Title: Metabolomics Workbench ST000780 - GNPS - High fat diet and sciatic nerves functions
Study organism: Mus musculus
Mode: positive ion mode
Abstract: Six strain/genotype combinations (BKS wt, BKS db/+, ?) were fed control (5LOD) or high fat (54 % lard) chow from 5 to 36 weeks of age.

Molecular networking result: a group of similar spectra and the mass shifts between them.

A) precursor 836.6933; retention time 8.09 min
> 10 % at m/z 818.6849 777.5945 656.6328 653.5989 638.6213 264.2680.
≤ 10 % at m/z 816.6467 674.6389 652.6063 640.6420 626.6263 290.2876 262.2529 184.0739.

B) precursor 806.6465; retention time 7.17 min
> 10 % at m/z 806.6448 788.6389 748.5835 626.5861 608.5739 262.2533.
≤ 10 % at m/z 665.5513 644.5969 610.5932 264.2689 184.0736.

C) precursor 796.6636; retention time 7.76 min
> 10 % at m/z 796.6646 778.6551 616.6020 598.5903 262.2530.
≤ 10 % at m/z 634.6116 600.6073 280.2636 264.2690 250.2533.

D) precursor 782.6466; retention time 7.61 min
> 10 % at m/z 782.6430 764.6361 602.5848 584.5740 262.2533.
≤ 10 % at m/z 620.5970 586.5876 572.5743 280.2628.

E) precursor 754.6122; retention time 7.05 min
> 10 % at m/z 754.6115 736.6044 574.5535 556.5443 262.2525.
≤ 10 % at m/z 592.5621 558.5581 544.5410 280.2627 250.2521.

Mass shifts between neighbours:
E to D: +28.0344, +C2H4
D to B: +23.9999, +C2
E to C: +42.0514, +C3H6
C to A: +40.0297, +C3H4

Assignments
D: Fragments: 764.6361 C46H86NO7+, 620.5970 C40H78NO3+, 602.5848 C40H76NO2+, 262.2533 C18H32N+. Likely formula C46H87NO8 ([M+H]+, ion C46H88NO8+). Class: Sphingolipids.
E: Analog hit: HexCer 42:2;O2 | [M+H]+ | delta -56.0626 | -C4H8. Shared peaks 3, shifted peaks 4. Ion C44H84NO8+, neutral C44H83NO8. Likely change: C4H8 fewer (shorter chain). Treat the relationship as a lead only.
B: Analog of HexCer 42:2;O2; mass difference -4.0313, -H4. (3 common, 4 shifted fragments) That gives C48H87NO8 ([M+H]+). Treat the relationship as a lead only.
C: Likely formula C47H89NO8 ([M+H]+, ion C47H90NO8+). Class: Sphingolipids.
A: Likely formula C50H93NO8 ([M+H]+, ion C50H94NO8+). Class: Sphingolipids.
